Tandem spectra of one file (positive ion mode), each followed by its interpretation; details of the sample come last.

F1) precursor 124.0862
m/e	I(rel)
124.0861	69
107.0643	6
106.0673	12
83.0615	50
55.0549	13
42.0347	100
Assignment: The ion is C6H10N3+. (p = 1.00).
Fragment ions: m/z 42.0347 C2H4N+ (C4H6N2 lost); m/z 55.0549 C4H7+ (C2H3N3 lost); m/z 83.0615 C4H7N2+ (C2H3N lost); m/z 124.0861 C6H10N3+ (precursor)

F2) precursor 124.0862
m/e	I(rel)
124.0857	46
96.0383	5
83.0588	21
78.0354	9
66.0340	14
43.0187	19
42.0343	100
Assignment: C6H10N3+; most likely C6H9N3 as [M+H]+. No structure assigned. (p = 0.96).
Fragment ions: m/z 42.0343 C2H4N+ (C4H6N2 lost); m/z 66.0340 C4H4N+ (C2H6N2 lost); m/z 78.0354 C5H4N+ (CH6N2 lost); m/z 83.0588 C4H7N2+ (C2H3N lost); m/z 124.0857 C6H10N3+ (precursor)
Chance of each structure for C6H9N3 [M+H]+: 2,4,6-trimethyl-1,3,5-triazine, Cc1nc(C)nc(C)n1: 15%; Cyanomethine, Cc1cc(N)nc(C)n1: 9%; 2,5-dimethylpyrimidin-4-amine, Cc1ncc(C)c(N)n1: 3%; other: 73%

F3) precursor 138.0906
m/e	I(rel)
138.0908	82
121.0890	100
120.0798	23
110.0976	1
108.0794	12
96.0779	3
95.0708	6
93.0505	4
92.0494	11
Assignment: The ion is C8H12NO+. (p = 1.00).
Fragment ions: m/z 92.0494 C6H6N+ (C2H6O lost); m/z 108.0794 C7H10N+ (CH2O lost); m/z 120.0798 C8H10N+ (H2O lost); m/z 138.0908 C8H12NO+ (precursor)
Chance of each structure: 1-hydroxy-2,3,6-trimethylpyridin-1-ium, Cc1ccc(C)[n+](O)c1C as [M]+: 23%; 2,4,6-Trimethylpyridine 1-oxide, Cc1cc(C)[n+]([O-])c(C)c1 as [M+H]+: 4%; 2,3,4-trimethyl-1-oxidopyridin-1-ium, Cc1cc[n+]([O-])c(C)c1C as [M+H]+: 3%; other: 70%

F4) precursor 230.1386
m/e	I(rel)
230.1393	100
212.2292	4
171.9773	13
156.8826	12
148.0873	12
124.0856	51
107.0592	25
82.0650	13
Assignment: The ion is C12H16N5+. Likely class: Diazines. (p = 0.94).
Fragment ions: m/z 82.0650 C5H8N+ (C7H8N4 lost); m/z 107.0592 C6H7N2+ (C6H9N3 lost); m/z 124.0856 C6H10N3+ (C6H6N2 lost); m/z 148.0873 C8H10N3+ (C4H6N2 lost); m/z 230.1393 C12H16N5+ (precursor)

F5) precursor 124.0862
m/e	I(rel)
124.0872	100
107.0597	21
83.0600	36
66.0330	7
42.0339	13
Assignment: The ion is C6H10N3+. Possibly formed in the source. (p = 1.00).
Fragment ions: m/z 42.0339 C2H4N+ (C4H6N2 lost); m/z 66.0330 C4H4N+ (C2H6N2 lost); m/z 83.0600 C4H7N2+ (C2H3N lost); m/z 107.0597 C6H7N2+ (NH3 lost); m/z 124.0872 C6H10N3+ (precursor)

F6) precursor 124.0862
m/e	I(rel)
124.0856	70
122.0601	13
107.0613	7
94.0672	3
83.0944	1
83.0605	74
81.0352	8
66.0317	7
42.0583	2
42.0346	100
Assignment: The ion is C6H10N3+. Possibly formed in the source. (p = 0.98).
Fragment ions: m/z 42.0346 C2H4N+ (C4H6N2 lost); m/z 83.0605 C4H7N2+ (C2H3N lost); m/z 107.0613 C6H7N2+ (NH3 lost); m/z 124.0856 C6H10N3+ (precursor)

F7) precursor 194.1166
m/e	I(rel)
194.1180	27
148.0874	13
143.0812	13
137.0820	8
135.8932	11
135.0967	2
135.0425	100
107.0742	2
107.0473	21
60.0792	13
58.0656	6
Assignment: The ion is C11H16NO2+. (p = 0.99).
Fragment ions: m/z 58.0656 C3H8N+ (C8H8O2 lost); m/z 60.0792 C3H10N+ (C8H6O2 lost); m/z 135.0425 C8H7O2+ (C3H9N lost); m/z 194.1180 C11H16NO2+ (precursor)
Chance of each structure: C[N+](C)(C)Cc1ccccc1C(=O)O as [M]+ (in silico): 9%; 2-phenyl-2-(trimethylazaniumyl)acetate, C[N+](C)(C)C(C(=O)[O-])c1ccccc1 as [M+H]+: 5%; (4-carboxyphenyl)methyl-trimethylazanium, C[N+](C)(C)Cc1ccc(C(=O)O)cc1 as [M]+: 4%; C[N+](C)(C)CC(=O)c1ccc(O)cc1 as [M]+ (in silico): 3%; other: 79%

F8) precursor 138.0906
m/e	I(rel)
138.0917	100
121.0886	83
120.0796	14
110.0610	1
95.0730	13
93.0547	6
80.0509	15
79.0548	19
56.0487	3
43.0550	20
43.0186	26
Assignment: The ion is C8H12NO+. (p = 1.00).
Fragment ions: m/z 43.0186 C2H3O+ (C6H9N lost); m/z 43.0550 C3H7+ (C5H5NO lost); m/z 79.0548 C6H7+ (C2H5NO lost); m/z 80.0509 C5H6N+ (C3H6O lost); m/z 120.0796 C8H10N+ (H2O lost); m/z 138.0917 C8H12NO+ (precursor)
Chance of each structure: 2,4,6-Trimethylpyridine 1-oxide, Cc1cc(C)[n+]([O-])c(C)c1 as [M+H]+: 9%; 1-hydroxy-2,4,5-trimethylpyridin-1-ium, Cc1cc(C)[n+](O)cc1C as [M]+: 5%; 1-hydroxy-3,4,5-trimethylpyridin-1-ium, Cc1c[n+](O)cc(C)c1C as [M]+: 5%; other: 81%

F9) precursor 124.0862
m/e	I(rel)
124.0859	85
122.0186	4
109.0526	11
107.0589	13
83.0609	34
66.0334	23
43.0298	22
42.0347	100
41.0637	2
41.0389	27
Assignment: The ion is C6H10N3+. (p = 0.99).
Fragment ions: m/z 41.0389 C3H5+ (C3H5N3 lost); m/z 42.0347 C2H4N+ (C4H6N2 lost); m/z 66.0334 C4H4N+ (C2H6N2 lost); m/z 83.0609 C4H7N2+ (C2H3N lost); m/z 107.0589 C6H7N2+ (NH3 lost); m/z 124.0859 C6H10N3+ (precursor)

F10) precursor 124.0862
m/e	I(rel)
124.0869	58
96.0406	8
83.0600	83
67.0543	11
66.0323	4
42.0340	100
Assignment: The ion is C6H10N3+. (p = 1.00).
Fragment ions: m/z 42.0340 C2H4N+ (C4H6N2 lost); m/z 67.0543 C5H7+ (CH3N3 lost); m/z 83.0600 C4H7N2+ (C2H3N lost); m/z 124.0869 C6H10N3+ (precursor)

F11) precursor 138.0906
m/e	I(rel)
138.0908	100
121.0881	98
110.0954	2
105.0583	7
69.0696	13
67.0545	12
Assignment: C8H12NO+; most likely C8H11NO as [M+H]+. No structure assigned. (p = 0.94).
Fragment ions: m/z 67.0545 C5H7+ (C3H5NO lost); m/z 69.0696 C5H9+ (C3H3NO lost); m/z 138.0908 C8H12NO+ (precursor)
Chance of each structure: C=C1C=C[N+]2([O-])CCCC12 as [M+H]+ (in silico): 10%; 1-hydroxy-2,4,6-trimethylpyridin-1-ium, Cc1cc(C)[n+](O)c(C)c1 as [M]+: 4%; 1-hydroxy-2,3,4-trimethylpyridin-1-ium, Cc1cc[n+](O)c(C)c1C as [M]+: 4%; other: 82%

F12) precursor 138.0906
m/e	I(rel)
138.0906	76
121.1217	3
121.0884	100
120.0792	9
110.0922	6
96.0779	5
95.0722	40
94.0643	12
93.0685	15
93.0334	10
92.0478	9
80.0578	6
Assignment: The ion is C8H12NO+. (p = 1.00).
Fragment ions: m/z 92.0478 C6H6N+ (C2H6O lost); m/z 93.0334 C6H5O+ (C2H7N lost); m/z 93.0685 C7H9+ (CH3NO lost); m/z 94.0643 C6H8N+ (C2H4O lost); m/z 120.0792 C8H10N+ (H2O lost); m/z 138.0906 C8H12NO+ (precursor)
Chance of each structure for C8H12NO [M]+: 1-hydroxy-2,3,6-trimethylpyridin-1-ium, Cc1ccc(C)[n+](O)c1C: 8%; 1-hydroxy-3,4,5-trimethylpyridin-1-ium, Cc1c[n+](O)cc(C)c1C: 7%; 1-hydroxy-2,4,5-trimethylpyridin-1-ium, Cc1cc(C)[n+](O)cc1C: 6%; 1-hydroxy-2,4,6-trimethylpyridin-1-ium, Cc1cc(C)[n+](O)c(C)c1: 6%; 1-hydroxy-2,3,4-trimethylpyridin-1-ium, Cc1cc[n+](O)c(C)c1C: 5%; other: 68%

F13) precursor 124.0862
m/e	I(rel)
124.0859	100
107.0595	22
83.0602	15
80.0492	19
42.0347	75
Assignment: The ion is C6H10N3+. Possibly formed in the source. (p = 0.99).
Fragment ions: m/z 42.0347 C2H4N+ (C4H6N2 lost); m/z 80.0492 C5H6N+ (CH4N2 lost); m/z 83.0602 C4H7N2+ (C2H3N lost); m/z 107.0595 C6H7N2+ (NH3 lost); m/z 124.0859 C6H10N3+ (precursor)

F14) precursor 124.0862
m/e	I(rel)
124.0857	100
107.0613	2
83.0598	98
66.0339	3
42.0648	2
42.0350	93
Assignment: The ion is C6H10N3+. Possibly formed in the source. (p = 0.98).
Fragment ions: m/z 42.0350 C2H4N+ (C4H6N2 lost); m/z 83.0598 C4H7N2+ (C2H3N lost); m/z 124.0857 C6H10N3+ (precursor)

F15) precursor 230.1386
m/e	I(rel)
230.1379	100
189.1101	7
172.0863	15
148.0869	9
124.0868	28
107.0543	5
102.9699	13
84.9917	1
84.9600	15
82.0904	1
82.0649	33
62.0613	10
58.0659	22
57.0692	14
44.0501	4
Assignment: The ion is C12H16N5+. (p = 0.93).
Fragment ions: m/z 44.0501 C2H6N+ (C10H10N4 lost); m/z 57.0692 C4H9+ (C8H7N5 lost); m/z 58.0659 C3H8N+ (C9H8N4 lost); m/z 82.0649 C5H8N+ (C7H8N4 lost); m/z 124.0868 C6H10N3+ (C6H6N2 lost); m/z 148.0869 C8H10N3+ (C4H6N2 lost); m/z 172.0863 C10H10N3+ (C2H6N2 lost); m/z 230.1379 C12H16N5+ (precursor)

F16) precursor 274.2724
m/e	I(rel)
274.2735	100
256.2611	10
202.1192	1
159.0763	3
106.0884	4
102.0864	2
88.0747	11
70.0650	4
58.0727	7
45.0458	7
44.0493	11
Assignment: The ion is C16H36NO2+. (p = 1.00).
Fragment ions: m/z 44.0493 C2H6N+; m/z 70.0650 C4H8N+; m/z 88.0747 C4H10NO+ (C12H26O lost); m/z 256.2611 C16H34NO+ (H2O lost); m/z 274.2735 C16H36NO2+ (precursor)
Chance of each structure: Palmitic acid, CCCCCCCCCCCCCCCC(=O)O as [M+NH4]+: 30%; Lauryldiethanolamine, CCCCCCCCCCCCN(CCO)CCO as [M+H]+: 17%; other: 53%

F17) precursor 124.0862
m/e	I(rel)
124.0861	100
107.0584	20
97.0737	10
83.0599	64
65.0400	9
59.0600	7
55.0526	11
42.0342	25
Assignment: The ion is C6H10N3+. (p = 1.00).
Fragment ions: m/z 42.0342 C2H4N+ (C4H6N2 lost); m/z 55.0526 C4H7+ (C2H3N3 lost); m/z 59.0600 C2H7N2+ (C4H3N lost); m/z 65.0400 C5H5+ (CH5N3 lost); m/z 83.0599 C4H7N2+ (C2H3N lost); m/z 124.0861 C6H10N3+ (precursor)

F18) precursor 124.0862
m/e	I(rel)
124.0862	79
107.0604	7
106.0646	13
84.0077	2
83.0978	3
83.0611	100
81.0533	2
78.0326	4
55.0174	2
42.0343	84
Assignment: The ion is C6H10N3+. (p = 1.00).
Fragment ions: m/z 42.0343 C2H4N+ (C4H6N2 lost); m/z 78.0326 C5H4N+ (CH6N2 lost); m/z 83.0611 C4H7N2+ (C2H3N lost); m/z 107.0604 C6H7N2+ (NH3 lost); m/z 124.0862 C6H10N3+ (precursor)

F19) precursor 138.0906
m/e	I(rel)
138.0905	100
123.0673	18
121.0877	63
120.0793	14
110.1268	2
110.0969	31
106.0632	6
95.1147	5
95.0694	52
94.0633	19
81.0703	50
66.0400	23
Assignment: C8H12NO+; most likely C8H11NO as [M+H]+. No structure assigned. (p = 0.97).
Fragment ions: m/z 81.0703 C6H9+ (C2H3NO lost); m/z 110.0969 C7H12N+ (CO lost); m/z 120.0793 C8H10N+ (H2O lost); m/z 138.0905 C8H12NO+ (precursor)

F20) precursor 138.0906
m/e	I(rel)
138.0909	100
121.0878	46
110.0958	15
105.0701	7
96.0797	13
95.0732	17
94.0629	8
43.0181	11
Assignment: The ion is C8H12NO+. (p = 0.99).
Fragment ions: m/z 43.0181 C2H3O+ (C6H9N lost); m/z 96.0797 C6H10N+ (C2H2O lost); m/z 110.0958 C7H12N+ (CO lost); m/z 138.0909 C8H12NO+ (precursor)
Chance of each structure: 2,4,6-Trimethylpyridine 1-oxide, Cc1cc(C)[n+]([O-])c(C)c1 as [M+H]+: 17%; 1-hydroxy-3,4,5-trimethylpyridin-1-ium, Cc1c[n+](O)cc(C)c1C as [M]+: 9%; 1-hydroxy-2,3,4-trimethylpyridin-1-ium, Cc1cc[n+](O)c(C)c1C as [M]+: 9%; 1-hydroxy-2,3,6-trimethylpyridin-1-ium, Cc1ccc(C)[n+](O)c1C as [M]+: 8%; 2,4,5-trimethyl-1-oxidopyridin-1-ium, Cc1cc(C)[n+]([O-])cc1C as [M+H]+: 4%; other: 53%

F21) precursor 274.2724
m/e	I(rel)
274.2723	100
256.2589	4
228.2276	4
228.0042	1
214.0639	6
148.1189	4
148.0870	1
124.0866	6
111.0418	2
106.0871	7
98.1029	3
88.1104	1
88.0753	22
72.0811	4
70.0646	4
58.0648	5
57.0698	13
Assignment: C16H36NO2+; most likely C16H35NO2 as [M+H]+. No structure assigned. (p = 0.96).
Fragment ions: m/z 57.0698 C4H9+; m/z 58.0648 C3H8N+; m/z 70.0646 C4H8N+; m/z 72.0811 C4H10N+; m/z 88.0753 C4H10NO+ (C12H26O lost); m/z 106.0871 C4H12NO2+ (C12H24 lost); m/z 274.2723 C16H36NO2+ (precursor)
Chance of each structure: Lauryldiethanolamine, CCCCCCCCCCCCN(CCO)CCO as [M+H]+: 39%; Palmitic acid, CCCCCCCCCCCCCCCC(=O)O as [M+NH4]+: 33%; other: 28%

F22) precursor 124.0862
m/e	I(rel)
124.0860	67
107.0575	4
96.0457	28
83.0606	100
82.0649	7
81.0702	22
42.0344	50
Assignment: The ion is C6H10N3+. (p = 1.00).
Fragment ions: m/z 42.0344 C2H4N+ (C4H6N2 lost); m/z 82.0649 C5H8N+ (CH2N2 lost); m/z 83.0606 C4H7N2+ (C2H3N lost); m/z 124.0860 C6H10N3+ (precursor)

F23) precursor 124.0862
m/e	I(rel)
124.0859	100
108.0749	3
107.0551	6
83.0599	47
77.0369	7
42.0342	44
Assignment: The ion is C6H10N3+. (p = 1.00).
Fragment ions: m/z 42.0342 C2H4N+ (C4H6N2 lost); m/z 83.0599 C4H7N2+ (C2H3N lost); m/z 124.0859 C6H10N3+ (precursor)

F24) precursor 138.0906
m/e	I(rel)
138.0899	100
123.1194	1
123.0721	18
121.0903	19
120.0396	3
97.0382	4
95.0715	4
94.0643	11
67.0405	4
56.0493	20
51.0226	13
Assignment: C8H12NO+; most likely C8H11NO as [M+H]+. No structure assigned. (p = 0.97).
Fragment ions: m/z 51.0226 C4H3+ (C4H9NO lost); m/z 56.0493 C3H6N+ (C5H6O lost); m/z 94.0643 C6H8N+ (C2H4O lost); m/z 138.0899 C8H12NO+ (precursor)
Chance of each structure for C8H11NO [M+H]+: 2-Ethyl-3-hydroxy-6-methylpyridine, CCc1nc(C)ccc1O: 18%; other: 82%

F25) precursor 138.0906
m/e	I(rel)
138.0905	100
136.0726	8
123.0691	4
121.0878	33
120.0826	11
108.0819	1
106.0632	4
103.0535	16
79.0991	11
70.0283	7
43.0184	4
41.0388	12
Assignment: C8H12NO+; most likely C8H11NO as [M+H]+. No structure assigned. (p = 0.99).
Fragment ions: m/z 41.0388 C3H5+ (C5H7NO lost); m/z 43.0184 C2H3O+ (C6H9N lost); m/z 70.0283 C3H4NO+ (C5H8 lost); m/z 103.0535 C8H7+ (H2O + NH3 lost); m/z 138.0905 C8H12NO+ (precursor)
Chance of each structure for C8H11NO [M+H]+: N,N-Dimethylaniline N-oxide, C[N+](C)([O-])c1ccccc1: 31%; other: 69%

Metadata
Sample origin: Homo sapiens
Instrument: 6545 Q-TOF LC/MS
Dataset: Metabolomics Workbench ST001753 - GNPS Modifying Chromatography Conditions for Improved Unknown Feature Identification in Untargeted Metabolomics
Tags: GNPS
Accession: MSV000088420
